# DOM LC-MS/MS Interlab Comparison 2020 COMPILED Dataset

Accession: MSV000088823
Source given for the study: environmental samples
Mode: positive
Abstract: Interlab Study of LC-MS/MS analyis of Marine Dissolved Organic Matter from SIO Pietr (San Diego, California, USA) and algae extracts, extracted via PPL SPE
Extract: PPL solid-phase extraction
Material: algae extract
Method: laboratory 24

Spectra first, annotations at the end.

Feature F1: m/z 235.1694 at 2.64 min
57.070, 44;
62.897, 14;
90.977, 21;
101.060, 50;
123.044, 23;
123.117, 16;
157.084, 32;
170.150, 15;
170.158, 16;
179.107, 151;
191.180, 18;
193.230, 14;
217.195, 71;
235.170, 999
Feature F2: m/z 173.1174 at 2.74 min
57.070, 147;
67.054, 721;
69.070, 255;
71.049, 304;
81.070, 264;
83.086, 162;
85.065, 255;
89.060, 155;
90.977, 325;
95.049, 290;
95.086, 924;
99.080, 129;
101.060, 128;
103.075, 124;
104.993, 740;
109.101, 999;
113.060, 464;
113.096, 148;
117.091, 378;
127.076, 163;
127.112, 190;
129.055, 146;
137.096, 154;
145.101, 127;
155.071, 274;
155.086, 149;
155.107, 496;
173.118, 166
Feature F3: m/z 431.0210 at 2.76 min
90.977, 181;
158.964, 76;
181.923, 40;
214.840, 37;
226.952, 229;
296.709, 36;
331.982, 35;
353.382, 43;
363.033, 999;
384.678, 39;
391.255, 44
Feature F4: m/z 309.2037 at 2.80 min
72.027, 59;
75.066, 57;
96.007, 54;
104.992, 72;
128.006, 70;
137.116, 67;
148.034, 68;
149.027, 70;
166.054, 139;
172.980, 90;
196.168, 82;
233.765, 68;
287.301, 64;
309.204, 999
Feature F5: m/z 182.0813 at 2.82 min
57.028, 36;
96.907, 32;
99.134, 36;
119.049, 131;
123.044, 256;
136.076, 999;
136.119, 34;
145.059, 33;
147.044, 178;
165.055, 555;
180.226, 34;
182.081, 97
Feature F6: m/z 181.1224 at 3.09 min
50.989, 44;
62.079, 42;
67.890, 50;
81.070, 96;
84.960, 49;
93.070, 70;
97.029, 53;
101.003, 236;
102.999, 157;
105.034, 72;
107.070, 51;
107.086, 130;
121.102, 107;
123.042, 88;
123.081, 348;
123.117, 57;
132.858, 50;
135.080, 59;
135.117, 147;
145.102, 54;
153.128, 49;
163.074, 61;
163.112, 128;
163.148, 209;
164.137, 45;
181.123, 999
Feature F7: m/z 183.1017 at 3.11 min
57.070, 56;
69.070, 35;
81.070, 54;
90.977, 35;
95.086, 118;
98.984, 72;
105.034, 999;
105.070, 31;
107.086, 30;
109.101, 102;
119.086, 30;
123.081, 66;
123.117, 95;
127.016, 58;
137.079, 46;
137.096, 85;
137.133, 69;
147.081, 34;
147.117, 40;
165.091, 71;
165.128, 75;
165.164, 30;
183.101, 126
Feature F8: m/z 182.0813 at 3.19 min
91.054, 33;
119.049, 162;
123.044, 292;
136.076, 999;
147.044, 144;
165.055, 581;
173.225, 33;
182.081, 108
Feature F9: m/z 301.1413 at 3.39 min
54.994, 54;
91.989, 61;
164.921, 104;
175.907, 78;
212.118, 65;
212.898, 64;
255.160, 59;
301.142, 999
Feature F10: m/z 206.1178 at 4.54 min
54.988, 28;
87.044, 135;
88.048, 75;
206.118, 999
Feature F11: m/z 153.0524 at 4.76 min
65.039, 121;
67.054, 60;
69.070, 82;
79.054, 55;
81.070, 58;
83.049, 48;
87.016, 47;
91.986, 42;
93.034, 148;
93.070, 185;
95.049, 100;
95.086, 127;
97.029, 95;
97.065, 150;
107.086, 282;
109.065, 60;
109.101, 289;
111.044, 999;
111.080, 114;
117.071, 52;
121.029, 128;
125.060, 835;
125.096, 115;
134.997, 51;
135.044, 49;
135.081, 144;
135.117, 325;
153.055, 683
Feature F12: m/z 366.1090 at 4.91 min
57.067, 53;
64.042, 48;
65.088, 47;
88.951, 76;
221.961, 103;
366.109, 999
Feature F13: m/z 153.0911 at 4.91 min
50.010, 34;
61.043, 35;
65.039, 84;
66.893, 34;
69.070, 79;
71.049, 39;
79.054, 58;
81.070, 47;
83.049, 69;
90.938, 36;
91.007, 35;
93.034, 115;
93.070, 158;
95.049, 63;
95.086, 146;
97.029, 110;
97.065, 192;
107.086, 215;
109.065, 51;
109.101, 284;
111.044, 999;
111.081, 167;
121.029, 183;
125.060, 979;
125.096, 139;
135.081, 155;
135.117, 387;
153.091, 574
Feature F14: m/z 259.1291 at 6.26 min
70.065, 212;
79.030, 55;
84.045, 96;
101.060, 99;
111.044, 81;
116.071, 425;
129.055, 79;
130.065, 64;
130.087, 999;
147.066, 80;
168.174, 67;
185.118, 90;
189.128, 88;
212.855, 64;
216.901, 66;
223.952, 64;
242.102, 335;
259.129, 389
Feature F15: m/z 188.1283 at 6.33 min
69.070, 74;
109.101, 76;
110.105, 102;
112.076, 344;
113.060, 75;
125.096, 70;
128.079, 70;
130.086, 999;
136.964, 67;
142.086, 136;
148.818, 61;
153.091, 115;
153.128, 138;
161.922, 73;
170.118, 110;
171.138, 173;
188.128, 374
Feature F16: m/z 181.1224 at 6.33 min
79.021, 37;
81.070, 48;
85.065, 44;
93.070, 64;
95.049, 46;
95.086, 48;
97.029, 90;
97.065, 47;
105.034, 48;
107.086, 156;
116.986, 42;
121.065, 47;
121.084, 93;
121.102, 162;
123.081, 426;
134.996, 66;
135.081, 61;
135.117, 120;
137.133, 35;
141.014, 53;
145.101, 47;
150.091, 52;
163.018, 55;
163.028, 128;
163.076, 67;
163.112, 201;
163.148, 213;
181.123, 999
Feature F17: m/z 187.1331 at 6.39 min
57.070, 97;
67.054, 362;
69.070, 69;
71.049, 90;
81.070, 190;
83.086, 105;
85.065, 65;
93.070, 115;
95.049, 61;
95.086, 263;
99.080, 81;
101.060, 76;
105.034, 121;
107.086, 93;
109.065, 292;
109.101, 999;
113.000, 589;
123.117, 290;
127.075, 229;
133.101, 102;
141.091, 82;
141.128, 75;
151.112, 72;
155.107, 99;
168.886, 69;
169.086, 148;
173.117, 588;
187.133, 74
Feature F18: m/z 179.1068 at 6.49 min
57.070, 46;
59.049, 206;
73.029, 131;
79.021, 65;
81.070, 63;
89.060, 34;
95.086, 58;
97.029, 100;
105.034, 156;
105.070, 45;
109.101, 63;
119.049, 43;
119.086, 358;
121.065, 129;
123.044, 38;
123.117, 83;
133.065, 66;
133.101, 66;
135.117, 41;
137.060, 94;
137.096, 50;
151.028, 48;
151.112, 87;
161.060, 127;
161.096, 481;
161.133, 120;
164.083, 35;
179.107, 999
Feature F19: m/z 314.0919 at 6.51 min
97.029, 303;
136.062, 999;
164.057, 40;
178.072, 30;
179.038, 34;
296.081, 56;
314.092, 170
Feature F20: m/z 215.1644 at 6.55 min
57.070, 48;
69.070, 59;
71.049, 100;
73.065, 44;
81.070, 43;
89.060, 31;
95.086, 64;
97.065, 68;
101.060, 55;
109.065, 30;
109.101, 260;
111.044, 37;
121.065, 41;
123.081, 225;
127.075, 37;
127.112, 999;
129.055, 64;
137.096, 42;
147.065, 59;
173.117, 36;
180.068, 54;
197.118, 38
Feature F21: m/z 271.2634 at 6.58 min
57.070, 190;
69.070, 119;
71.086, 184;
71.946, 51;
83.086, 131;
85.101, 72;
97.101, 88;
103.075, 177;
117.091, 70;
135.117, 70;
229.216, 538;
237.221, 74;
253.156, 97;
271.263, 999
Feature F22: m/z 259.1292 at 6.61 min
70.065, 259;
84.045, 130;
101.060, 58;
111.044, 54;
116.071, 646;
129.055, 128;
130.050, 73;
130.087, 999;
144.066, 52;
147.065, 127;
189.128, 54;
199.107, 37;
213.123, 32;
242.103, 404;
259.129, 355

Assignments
F1 (235.1694): Likely formula C15H22O2 ([M+H]+, ion C15H23O2+).
Structure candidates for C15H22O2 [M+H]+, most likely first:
- 3,5-Ditert-butyl-4-hydroxybenzaldehyde, CC(C)(C)c1cc(C=O)cc(C(C)(C)C)c1O (0.36)
- 3,5-Di-tert-butylsalicylaldehyde, CC(C)(C)c1cc(C=O)c(O)c(C(C)(C)C)c1 (0.07)
- none of these (0.57)
Peak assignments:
- 57.070 C4H9+
- 101.060 C5H9O2+
- 123.044 C7H7O2+
- 123.117 C9H15+
- 179.107 C11H15O2+ loss of C4H8
- 191.180 C14H23+ loss of CO2
- 235.170 C15H23O2+ (precursor)
F2 (173.1174): The ion is C9H17O3+.
Peak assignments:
- 57.070 C4H9+
- 67.054 C5H7+
- 69.070 C5H9+
- 71.049 C4H7O+
- 81.070 C6H9+ loss of C3H8O3
- 83.086 C6H11+ loss of C3H6O3
- 85.065 C5H9O+ loss of C4H8O2
- 89.060 C4H9O2+ loss of C5H8O
- 95.049 C6H7O+ loss of C3H10O2
- 95.086 C7H11+ loss of C2H6O3
- 99.080 C6H11O+ loss of C3H6O2
- 101.060 C5H9O2+ loss of C4H8O
- 103.075 C5H11O2+ loss of C4H6O
- 109.101 C8H13+ loss of CH2O2 + H2O
- 113.060 C6H9O2+ loss of C3H8O
- 113.096 C7H13O+ loss of C2H4O2
- 117.091 C6H13O2+ loss of C3H4O
- 127.076 C7H11O2+ loss of C2H6O
- 127.112 C8H15O+ loss of CH2O2
- 129.055 C6H9O3+ loss of C3H8
- 137.096 C9H13O+ loss of 2 H2O
- 155.107 C9H15O2+ loss of H2O
- 173.118 C9H17O3+ (precursor)
F3 (431.0210): Not annotated.
F4 (309.2037): No annotation.
F5 (182.0813): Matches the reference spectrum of Tyrosine. Formula C9H11NO3, ion [M+H]+, structure NC(Cc1ccc(O)cc1)C(=O)O. Compound class: Organic acids and derivatives > Carboxylic acids and derivatives.
Peak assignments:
- 119.049 C8H7O+ loss of CH5NO2
- 123.044 C7H7O2+ loss of C2H5NO
- 136.076 C8H10NO+ loss of CH2O2
- 147.044 C9H7O2+ loss of H2O + NH3
- 165.055 C9H9O3+ loss of NH3
- 182.081 C9H12NO3+ (precursor)
F6 (181.1224): The ion is C11H17O2+.
Structure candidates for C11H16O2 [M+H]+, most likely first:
- Dihydroactinidiolide, CC1(C)CCCC2(C)OC(=O)C=C12 (0.25)
- 4-[(Z)-hex-1-enyl]-2-methyl-2H-furan-5-one, CCCCC=CC1=CC(C)OC1=O (0.11)
- 2-cyclohexyl-3-methyl-2H-furan-5-one, CC1=CC(=O)OC1C1CCCCC1 (0.08)
- none of these (0.56)
Peak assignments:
- 81.070 C6H9+
- 93.070 C7H9+ loss of C4H8O2
- 97.029 C5H5O2+ loss of C6H12
- 107.086 C8H11+ loss of C3H6O2
- 123.081 C8H11O+ loss of C3H6O
- 123.117 C9H15+ loss of C2H2O2
- 135.080 C9H11O+ loss of C2H6O
- 135.117 C10H15+ loss of CH2O2
- 145.102 C11H13+ loss of 2 H2O
- 153.128 C10H17O+ loss of CO
- 163.112 C11H15O+ loss of H2O
- 181.123 C11H17O2+ (precursor)
F7 (183.1017): Likely formula C10H14O3 ([M+H]+, ion C10H15O3+).
Peak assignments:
- 57.070 C4H9+
- 81.070 C6H9+
- 95.086 C7H11+ loss of C3H4O3
- 105.034 C7H5O+ loss of C3H10O2
- 109.101 C8H13+ loss of C2H2O3
- 123.081 C8H11O+ loss of C2H4O2
- 137.096 C9H13O+ loss of CH2O2
- 165.091 C10H13O2+ loss of H2O
- 183.101 C10H15O3+ (precursor)
F8 (182.0813): Tyrosine, C9H11NO3, [M+H]+, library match (level 2). SMILES NC(Cc1ccc(O)cc1)C(=O)O.
Peak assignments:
- 91.054 C7H7+ loss of C2H5NO3
- 119.049 C8H7O+ loss of CH5NO2
- 123.044 C7H7O2+ loss of C2H5NO
- 136.076 C8H10NO+ loss of CH2O2
- 147.044 C9H7O2+ loss of H2O + NH3
- 165.055 C9H9O3+ loss of NH3
- 182.081 C9H12NO3+ (precursor)
F9 (301.1413): Unknown.
F10 (206.1178): The ion is C12H16NO2+.
Peak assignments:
- 87.044 C4H7O2+
- 206.118 C12H16NO2+ (precursor)
F11 (153.0524): The ion is C8H9O3+.
Peak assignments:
- 65.039 C5H5+ loss of C3H4O3
- 67.054 C5H7+ loss of C3H2O3
- 69.070 C5H9+ loss of C3O3
- 79.054 C6H7+ loss of C2H2O3
- 81.070 C6H9+ loss of C2O3
- 83.049 C5H7O+ loss of C3H2O2
- 93.034 C6H5O+ loss of C2H4O2
- 95.049 C6H7O+ loss of C2H2O2
- 97.029 C5H5O2+ loss of C3H4O
- 97.065 C6H9O+ loss of C2O2
- 109.065 C7H9O+ loss of CO2
- 111.044 C6H7O2+ loss of C2H2O
- 121.029 C7H5O2+ loss of CH4O
- 125.060 C7H9O2+ loss of CO
- 135.044 C8H7O2+ loss of H2O
- 153.055 C8H9O3+ (precursor)
F12 (366.1090): Unassigned.
F13 (153.0911): The ion is C9H13O2+.
Peak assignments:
- 65.039 C5H5+ loss of C4H8O2
- 69.070 C5H9+ loss of C4H4O2
- 79.054 C6H7+ loss of C3H6O2
- 81.070 C6H9+ loss of C3H4O2
- 83.049 C5H7O+ loss of C4H6O
- 93.034 C6H5O+ loss of C3H8O
- 93.070 C7H9+ loss of C2H4O2
- 95.049 C6H7O+ loss of C3H6O
- 95.086 C7H11+ loss of C2H2O2
- 97.029 C5H5O2+ loss of C4H8
- 97.065 C6H9O+ loss of C3H4O
- 107.086 C8H11+ loss of CH2O2
- 109.065 C7H9O+ loss of C2H4O
- 109.101 C8H13+ loss of CO2
- 111.044 C6H7O2+ loss of C3H6
- 111.081 C7H11O+ loss of C2H2O
- 125.060 C7H9O2+ loss of C2H4
- 125.096 C8H13O+ loss of CO
- 135.081 C9H11O+ loss of H2O
- 153.091 C9H13O2+ (precursor)
F14 (259.1291): Likely formula C11H18N2O5 ([M+H]+, ion C11H19N2O5+). Likely class: Carboxylic acids and derivatives.
Structure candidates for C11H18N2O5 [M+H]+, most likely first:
- COC(=O)C1CCCN1C(=O)CCC(N)C(=O)O (in silico) (0.14)
- none of these (0.86)
Peak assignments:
- 70.065 C4H8N+
- 79.030 C4H3N2+
- 84.045 C4H6NO+
- 101.060 C5H9O2+
- 111.044 C6H7O2+
- 116.071 C5H10NO2+
- 129.055 C6H9O3+
- 130.065 C9H8N+
- 130.087 C6H12NO2+
- 147.066 C6H11O4+
- 185.118 C10H17O3+ loss of CH2N2O2
- 242.102 C11H16NO5+ loss of NH3
- 259.129 C11H19N2O5+ (precursor)
F15 (188.1283): Likely formula C9H17NO3 ([M+H]+, ion C9H18NO3+).
Peak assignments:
- 69.070 C5H9+
- 109.101 C8H13+ loss of CH5NO3
- 112.076 C6H10NO+ loss of C3H8O2
- 113.060 C6H9O2+ loss of C3H9NO
- 125.096 C8H13O+ loss of CH5NO2
- 130.086 C6H12NO2+ loss of C3H6O
- 142.086 C7H12NO2+ loss of C2H6O
- 153.091 C9H13O2+ loss of H2O + NH3
- 170.118 C9H16NO2+ loss of H2O
- 188.128 C9H18NO3+ (precursor)
F16 (181.1224): The ion is C11H17O2+.
Structure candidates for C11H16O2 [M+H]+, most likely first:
- Dihydroactinidiolide, CC1(C)CCCC2(C)OC(=O)C=C12 (0.09)
- CC1=C(C)C2(C)CC(=O)OC2(C)C1 (0.04)
- none of these (0.87)
Peak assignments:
- 81.070 C6H9+
- 85.065 C5H9O+ loss of C6H8O
- 93.070 C7H9+ loss of C4H8O2
- 95.049 C6H7O+ loss of C5H10O
- 95.086 C7H11+ loss of C4H6O2
- 97.029 C5H5O2+ loss of C6H12
- 97.065 C6H9O+ loss of C5H8O
- 107.086 C8H11+ loss of C3H6O2
- 121.065 C8H9O+ loss of C3H8O
- 123.081 C8H11O+ loss of C3H6O
- 135.081 C9H11O+ loss of C2H6O
- 135.117 C10H15+ loss of CH2O2
- 137.133 C10H17+ loss of CO2
- 145.101 C11H13+ loss of 2 H2O
- 163.112 C11H15O+ loss of H2O
- 181.123 C11H17O2+ (precursor)
F17 (187.1331): Likely formula C10H18O3 ([M+H]+, ion C10H19O3+).
Peak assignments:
- 57.070 C4H9+
- 67.054 C5H7+
- 69.070 C5H9+
- 71.049 C4H7O+
- 81.070 C6H9+
- 83.086 C6H11+
- 85.065 C5H9O+
- 93.070 C7H9+ loss of C3H10O3
- 95.049 C6H7O+ loss of C4H12O2
- 95.086 C7H11+ loss of C3H8O3
- 99.080 C6H11O+ loss of C4H8O2
- 101.060 C5H9O2+ loss of C5H10O
- 107.086 C8H11+ loss of C2H8O3
- 109.065 C7H9O+ loss of C3H10O2
- 109.101 C8H13+ loss of C2H6O3
- 123.117 C9H15+ loss of CH2O2 + H2O
- 127.075 C7H11O2+ loss of C3H8O
- 133.101 C10H13+ loss of 3 H2O
- 141.091 C8H13O2+ loss of C2H6O
- 141.128 C9H17O+ loss of CH2O2
- 151.112 C10H15O+ loss of 2 H2O
- 155.107 C9H15O2+ loss of CH4O
- 173.117 C9H17O3+ loss of CH2
- 187.133 C10H19O3+ (precursor)
F18 (179.1068): The ion is C11H15O2+.
Peak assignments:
- 57.070 C4H9+
- 59.049 C3H7O+
- 73.029 C3H5O2+
- 81.070 C6H9+ loss of C5H6O2
- 95.086 C7H11+ loss of C4H4O2
- 97.029 C5H5O2+ loss of C6H10
- 105.034 C7H5O+ loss of C4H10O
- 105.070 C8H9+ loss of C3H6O2
- 109.101 C8H13+ loss of C3H2O2
- 119.049 C8H7O+ loss of C3H8O
- 119.086 C9H11+ loss of C2H4O2
- 121.065 C8H9O+ loss of C3H6O
- 123.044 C7H7O2+ loss of C4H8
- 123.117 C9H15+ loss of C2O2
- 133.065 C9H9O+ loss of C2H6O
- 133.101 C10H13+ loss of CH2O2
- 135.117 C10H15+ loss of CO2
- 137.060 C8H9O2+ loss of C3H6
- 137.096 C9H13O+ loss of C2H2O
- 151.112 C10H15O+ loss of CO
- 161.096 C11H13O+ loss of H2O
- 179.107 C11H15O2+ (precursor)
F19 (314.0919): C11H15N5O4S, seen as [M+H]+. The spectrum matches 5'-Deoxy-5'-(methylsulfinyl)adenosine, CS(=O)CC1OC(n2cnc3c(N)ncnc32)C(O)C1O (MSI level 2). Belongs to Nucleosides, nucleotides, and analogues > 5'-deoxyribonucleosides.
Peak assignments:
- 97.029 C5H5O2+
- 136.062 C5H6N5+ protonated adenine
- 164.057 C6H6N5O+
- 178.072 C7H8N5O+
- 314.092 C11H16N5O4S+ (precursor)
F20 (215.1644): Likely formula C12H22O3 ([M+H]+, ion C12H23O3+).
Peak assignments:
- 57.070 C4H9+
- 69.070 C5H9+
- 71.049 C4H7O+
- 73.065 C4H9O+
- 81.070 C6H9+
- 95.086 C7H11+
- 97.065 C6H9O+
- 101.060 C5H9O2+
- 109.101 C8H13+
- 127.112 C8H15O+ loss of C4H8O2
- 129.055 C6H9O3+ loss of C6H14
- 137.096 C9H13O+ loss of C3H10O2
F21 (271.2634): Likely formula C17H34O2 ([M+H]+, ion C17H35O2+). Likely class: Fatty Acyls.
Structure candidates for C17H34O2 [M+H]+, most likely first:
- Isopropyl myristate, CCCCCCCCCCCCCC(=O)OC(C)C (0.19)
- Propyl tetradecanoate, CCCCCCCCCCCCCC(=O)OCCC (0.06)
- none of these (0.75)
Peak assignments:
- 57.070 C4H9+
- 69.070 C5H9+
- 71.086 C5H11+
- 83.086 C6H11+
- 85.101 C6H13+
- 97.101 C7H13+
- 103.075 C5H11O2+
- 117.091 C6H13O2+
- 135.117 C10H15+
- 229.216 C14H29O2+ loss of C3H6
- 237.221 C16H29O+ loss of CH6O
- 271.263 C17H35O2+ (precursor)
F22 (259.1292): Likely formula C11H18N2O5 ([M+H]+, ion C11H19N2O5+). Likely class: Carboxylic acids and derivatives.
Structure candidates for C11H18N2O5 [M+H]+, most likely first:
- COC(=O)C1CCCN1C(=O)CCC(N)C(=O)O (in silico) (0.14)
- none of these (0.86)
Peak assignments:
- 70.065 C4H8N+
- 84.045 C4H6NO+
- 101.060 C5H9O2+
- 111.044 C6H7O2+
- 116.071 C5H10NO2+
- 129.055 C6H9O3+
- 130.050 C5H8NO3+
- 130.087 C6H12NO2+
- 144.066 C6H10NO3+
- 147.065 C6H11O4+
- 242.103 C11H16NO5+ loss of NH3
- 259.129 C11H19N2O5+ (precursor)
